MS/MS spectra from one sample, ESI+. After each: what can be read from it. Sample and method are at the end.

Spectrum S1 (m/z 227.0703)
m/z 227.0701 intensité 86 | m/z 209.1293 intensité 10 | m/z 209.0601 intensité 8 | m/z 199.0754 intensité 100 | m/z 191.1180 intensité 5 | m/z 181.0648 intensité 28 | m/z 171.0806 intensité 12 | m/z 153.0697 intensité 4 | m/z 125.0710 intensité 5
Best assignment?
Composition C14H11O3+; not identified further. Eluted at 2.5 min.
Fragment ions: 153.0697: C12H9+ (C2H2O3 lost) | 171.0806: C12H11O+ (C2O2 lost) | 181.0648: C13H9O+ (CH2O2 lost) | 199.0754: C13H11O2+ (CO lost) | 209.0601: C14H9O2+ (H2O lost) | 227.0701: C14H11O3+ (precursor)

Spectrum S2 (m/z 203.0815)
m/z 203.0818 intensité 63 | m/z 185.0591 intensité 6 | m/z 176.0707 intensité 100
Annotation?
C11H11N2O2+; most likely C11H10N2O2 as [M+H]+. No structure assigned. Eluted at 2.4 min.
Fragment ions: 176.0707: C10H10NO2+ (HCN lost) | 203.0818: C11H11N2O2+ (precursor)

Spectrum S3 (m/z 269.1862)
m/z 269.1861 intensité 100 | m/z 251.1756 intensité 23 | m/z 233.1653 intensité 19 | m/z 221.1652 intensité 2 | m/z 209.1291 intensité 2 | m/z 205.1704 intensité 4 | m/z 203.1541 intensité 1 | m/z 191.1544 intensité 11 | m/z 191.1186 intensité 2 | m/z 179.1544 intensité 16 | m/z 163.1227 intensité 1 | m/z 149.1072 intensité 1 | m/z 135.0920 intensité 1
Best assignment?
C14H25N2O3+; most likely C14H24N2O3 as [M+H]+. No structure assigned. Class: Diazines. Eluted at 2.4 min.
Fragment ions: 135.0920: C8H11N2+ | 149.1072: C9H13N2+ | 163.1227: C10H15N2+ | 179.1544: C11H19N2+ (C3H6O3 lost) | 191.1186: C11H15N2O+ (C3H10O2 lost) | 191.1544: C12H19N2+ (C2H6O3 lost) | 203.1541: C13H19N2+ (CH6O3 lost) | 205.1704: C13H21N2+ (CH2O2 + H2O lost) | 209.1291: C11H17N2O2+ (C3H8O lost) | 221.1652: C13H21N2O+ (CH4O2 lost) | 233.1653: C14H21N2O+ (2 H2O lost) | 251.1756: C14H23N2O2+ (H2O lost) | 269.1861: C14H25N2O3+ (precursor)

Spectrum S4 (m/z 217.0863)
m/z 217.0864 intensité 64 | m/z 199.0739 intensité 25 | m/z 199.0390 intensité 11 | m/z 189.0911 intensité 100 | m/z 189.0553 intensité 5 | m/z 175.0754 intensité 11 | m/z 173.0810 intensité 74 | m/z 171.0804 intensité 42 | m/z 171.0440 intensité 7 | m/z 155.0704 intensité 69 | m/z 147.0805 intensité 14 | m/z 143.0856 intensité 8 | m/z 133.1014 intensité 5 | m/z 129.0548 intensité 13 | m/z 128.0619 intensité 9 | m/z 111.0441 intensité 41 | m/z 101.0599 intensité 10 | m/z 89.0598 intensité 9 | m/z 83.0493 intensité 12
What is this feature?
Composition C13H13O3+; not identified further. Eluted at 2.4 min.
Fragment ions: 83.0493: C5H7O+ | 101.0599: C5H9O2+ | 111.0441: C6H7O2+ | 129.0548: C6H9O3+ (C7H4 lost) | 133.1014: C10H13+ (C3O3 lost) | 143.0856: C11H11+ (C2H2O3 lost) | 147.0805: C10H11O+ (C3H2O2 lost) | 171.0440: C11H7O2+ (C2H6O lost) | 171.0804: C12H11O+ (CH2O2 lost) | 175.0754: C11H11O2+ (C2H2O lost) | 189.0553: C11H9O3+ (C2H4 lost) | 189.0911: C12H13O2+ (CO lost) | 217.0864: C13H13O3+ (precursor)

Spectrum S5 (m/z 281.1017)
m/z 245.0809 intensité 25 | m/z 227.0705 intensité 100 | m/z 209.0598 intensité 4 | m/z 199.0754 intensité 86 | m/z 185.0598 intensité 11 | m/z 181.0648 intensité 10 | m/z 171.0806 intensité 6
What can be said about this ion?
C14H17O6+; most likely C14H16O6 as [M+H]+. No structure assigned. Eluted at 2.5 min.
Possible structures for C14H16O6 [M+H]+ (probability): Juglomycin I, O=C(O)CC(O)CC1CC(=O)c2c(O)cccc2C1O (0.34) | none of these (0.66)
Fragment ions: 171.0806: C12H11O+ | 181.0648: C13H9O+ | 185.0598: C12H9O2+ (C2H8O4 lost) | 199.0754: C13H11O2+ (CH6O4 lost) | 209.0598: C14H9O2+ (H8O4 lost) | 227.0705: C14H11O3+ (3 H2O lost) | 245.0809: C14H13O4+ (2 H2O lost)

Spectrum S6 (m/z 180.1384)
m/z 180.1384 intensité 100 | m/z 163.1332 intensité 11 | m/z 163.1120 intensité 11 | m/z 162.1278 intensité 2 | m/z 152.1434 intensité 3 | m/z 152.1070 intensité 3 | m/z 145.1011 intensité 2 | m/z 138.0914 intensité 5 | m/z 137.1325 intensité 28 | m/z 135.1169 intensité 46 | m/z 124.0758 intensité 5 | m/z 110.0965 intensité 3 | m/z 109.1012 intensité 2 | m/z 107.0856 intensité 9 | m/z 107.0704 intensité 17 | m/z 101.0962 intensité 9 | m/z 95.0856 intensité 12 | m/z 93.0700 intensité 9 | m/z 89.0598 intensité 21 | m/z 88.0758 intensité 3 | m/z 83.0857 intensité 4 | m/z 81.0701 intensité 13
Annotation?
Composition C11H18NO+; not identified further. Eluted at 2.5 min.
Fragment ions: 81.0701: C6H9+ (C5H9NO lost) | 83.0857: C6H11+ (C5H7NO lost) | 88.0758: C4H10NO+ (C7H8 lost) | 93.0700: C7H9+ (C4H9NO lost) | 95.0856: C7H11+ (C4H7NO lost) | 101.0962: C6H13O+ (C5H5N lost) | 107.0856: C8H11+ (C3H7NO lost) | 109.1012: C8H13+ (C3H5NO lost) | 110.0965: C7H12N+ (C4H6O lost) | 124.0758: C7H10NO+ (C4H8 lost) | 135.1169: C10H15+ (CH3NO lost) | 137.1325: C10H17+ (HNCO lost) | 138.0914: C8H12NO+ (C3H6 lost) | 145.1011: C11H13+ (H2O + NH3 lost) | 152.1070: C9H14NO+ (C2H4 lost) | 152.1434: C10H18N+ (CO lost) | 162.1278: C11H16N+ (H2O lost) | 163.1120: C11H15O+ (NH3 lost) | 180.1384: C11H18NO+ (precursor)

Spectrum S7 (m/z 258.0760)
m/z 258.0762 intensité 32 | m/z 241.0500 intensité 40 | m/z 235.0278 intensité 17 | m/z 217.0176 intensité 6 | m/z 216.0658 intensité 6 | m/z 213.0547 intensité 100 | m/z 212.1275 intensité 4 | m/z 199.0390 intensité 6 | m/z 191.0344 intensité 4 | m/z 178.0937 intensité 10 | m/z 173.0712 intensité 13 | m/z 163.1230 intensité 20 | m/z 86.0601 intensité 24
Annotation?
Composition C14H12NO4+; not identified further. Eluted at 2.5 min.
Fragment ions: 191.0344: C10H7O4+ (C4H5N lost) | 199.0390: C12H7O3+ (C2H5NO lost) | 213.0547: C13H9O3+ (CH3NO lost) | 216.0658: C12H10NO3+ (C2H2O lost) | 241.0500: C14H9O4+ (NH3 lost) | 258.0762: C14H12NO4+ (precursor)

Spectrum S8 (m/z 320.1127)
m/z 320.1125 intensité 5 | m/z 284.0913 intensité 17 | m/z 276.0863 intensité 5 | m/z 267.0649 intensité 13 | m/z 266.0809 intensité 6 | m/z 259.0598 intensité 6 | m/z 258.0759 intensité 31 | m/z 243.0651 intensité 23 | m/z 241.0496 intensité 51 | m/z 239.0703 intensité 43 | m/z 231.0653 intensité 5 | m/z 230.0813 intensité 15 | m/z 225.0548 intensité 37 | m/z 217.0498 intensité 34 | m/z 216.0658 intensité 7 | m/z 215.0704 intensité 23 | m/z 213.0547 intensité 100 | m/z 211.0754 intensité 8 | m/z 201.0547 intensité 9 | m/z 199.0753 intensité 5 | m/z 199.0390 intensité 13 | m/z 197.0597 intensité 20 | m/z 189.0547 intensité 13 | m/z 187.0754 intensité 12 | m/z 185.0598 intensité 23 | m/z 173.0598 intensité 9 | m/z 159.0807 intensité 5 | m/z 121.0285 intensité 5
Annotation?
Composition C16H18NO6+; not identified further. Eluted at 2.4 min.
Fragment ions: 121.0285: C7H5O2+ | 159.0807: C11H11O+ | 173.0598: C11H9O2+ | 185.0598: C12H9O2+ | 187.0754: C12H11O2+ | 189.0547: C11H9O3+ | 197.0597: C13H9O2+ | 199.0390: C12H7O3+ | 199.0753: C13H11O2+ | 201.0547: C12H9O3+ | 211.0754: C14H11O2+ | 213.0547: C13H9O3+ | 215.0704: C13H11O3+ | 216.0658: C12H10NO3+ | 217.0498: C12H9O4+ | 225.0548: C14H9O3+ (C2H9NO3 lost) | 230.0813: C13H12NO3+ (C3H6O3 lost) | 231.0653: C13H11O4+ (C3H7NO2 lost) | 239.0703: C15H11O3+ (CH7NO3 lost) | 241.0496: C14H9O4+ (C2H9NO2 lost) | 243.0651: C14H11O4+ (C2H7NO2 lost) | 258.0759: C14H12NO4+ (C2H6O2 lost) | 259.0598: C14H11O5+ (C2H7NO lost) | 266.0809: C16H12NO3+ (3 H2O lost) | 267.0649: C16H11O4+ (2 H2O + NH3 lost) | 276.0863: C14H14NO5+ (C2H4O lost) | 284.0913: C16H14NO4+ (2 H2O lost) | 320.1125: C16H18NO6+ (precursor)

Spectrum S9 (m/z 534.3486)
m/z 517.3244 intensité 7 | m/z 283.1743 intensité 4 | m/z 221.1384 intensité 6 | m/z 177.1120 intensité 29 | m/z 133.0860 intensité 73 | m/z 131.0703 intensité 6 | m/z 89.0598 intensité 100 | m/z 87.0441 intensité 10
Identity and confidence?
C23H52NO12+; most likely C23H48O12 as [M+NH4]+. No structure assigned. Class: Organooxygen compounds. Eluted at 2.5 min.
Possible structures for C23H48O12 [M+NH4]+ (probability): CC(O)COCCOCCOCCOCCOCCOCCOCCOCCOCCOCCO (0.30) | COCCOCCOCCOCCOCCOCCOCCOCCOCCOCCOCCO (0.28) | OCCCOCCOCCOCCOCCOCCOCCOCCOCCOCCOCCO (0.12) | CC(CO)OCCOCCOCCOCCOCCOCCOCCOCCOCCOCCO (in silico) (0.03) | none of these (0.27)
Fragment ions: 87.0441: C4H7O2+ | 89.0598: C4H9O2+ | 131.0703: C6H11O3+ | 133.0860: C6H13O3+ | 177.1120: C8H17O4+ | 221.1384: C10H21O5+ | 283.1743: C12H27O7+ | 517.3244: C23H49O12+ (NH3 lost)

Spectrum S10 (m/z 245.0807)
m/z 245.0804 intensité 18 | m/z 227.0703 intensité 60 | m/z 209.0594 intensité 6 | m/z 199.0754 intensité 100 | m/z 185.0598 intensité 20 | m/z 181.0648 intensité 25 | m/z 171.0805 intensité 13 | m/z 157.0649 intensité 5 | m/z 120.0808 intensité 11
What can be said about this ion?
The ion is best explained as C14H13O4+. Possibly an in-source product of S5. Eluted at 2.5 min.
Fragment ions: 157.0649: C11H9O+ (C3H4O3 lost) | 171.0805: C12H11O+ (C2H2O3 lost) | 181.0648: C13H9O+ (CH2O2 + H2O lost) | 185.0598: C12H9O2+ (C2H4O2 lost) | 199.0754: C13H11O2+ (CH2O2 lost) | 209.0594: C14H9O2+ (2 H2O lost) | 227.0703: C14H11O3+ (H2O lost) | 245.0804: C14H13O4+ (precursor)

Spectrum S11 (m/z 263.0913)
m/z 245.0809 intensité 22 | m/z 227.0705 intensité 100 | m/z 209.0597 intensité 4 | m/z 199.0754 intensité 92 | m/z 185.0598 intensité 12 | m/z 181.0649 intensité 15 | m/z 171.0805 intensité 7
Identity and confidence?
Composition C14H15O5+; not identified further. Possibly formed in the source. Eluted at 2.5 min.
Fragment ions: 171.0805: C12H11O+ (C2H4O4 lost) | 181.0649: C13H9O+ (CH6O4 lost) | 185.0598: C12H9O2+ (C2H6O3 lost) | 199.0754: C13H11O2+ (CH2O2 + H2O lost) | 209.0597: C14H9O2+ (3 H2O lost) | 227.0705: C14H11O3+ (2 H2O lost) | 245.0809: C14H13O4+ (H2O lost)

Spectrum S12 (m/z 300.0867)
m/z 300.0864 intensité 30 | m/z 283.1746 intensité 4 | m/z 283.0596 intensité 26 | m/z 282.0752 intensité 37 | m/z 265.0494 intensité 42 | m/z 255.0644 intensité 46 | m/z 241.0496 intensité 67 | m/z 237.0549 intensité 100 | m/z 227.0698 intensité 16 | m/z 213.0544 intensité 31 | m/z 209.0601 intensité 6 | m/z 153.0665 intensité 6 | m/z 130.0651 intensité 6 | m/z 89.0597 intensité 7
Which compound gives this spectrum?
Composition C16H14NO5+; not identified further. Eluted at 2.5 min.
Fragment ions: 130.0651: C9H8N+ | 209.0601: C14H9O2+ (C2H5NO3 lost) | 213.0544: C13H9O3+ (C3H5NO2 lost) | 227.0698: C14H11O3+ (C2H3NO2 lost) | 237.0549: C15H9O3+ (CH5NO2 lost) | 241.0496: C14H9O4+ (C2H5NO lost) | 255.0644: C15H11O4+ (CH3NO lost) | 265.0494: C16H9O4+ (H2O + NH3 lost) | 282.0752: C16H12NO4+ (H2O lost) | 283.0596: C16H11O5+ (NH3 lost) | 300.0864: C16H14NO5+ (precursor)

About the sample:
Organism or sample type: Amycolatopsis
Mass spectrometer: Q-Exactive
Preparation in this study: Cell culture extracts analysed by LC-MS/MS on a Q-Exactive instrument.
Study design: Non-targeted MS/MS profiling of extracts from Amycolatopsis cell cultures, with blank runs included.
This injection: method: Q-Exactive LC-MS/MS; material: cell culture extract
Project: Amycolatopsis Extracts
Keywords: Amycolatopsis, LC-MS/MS, extracts
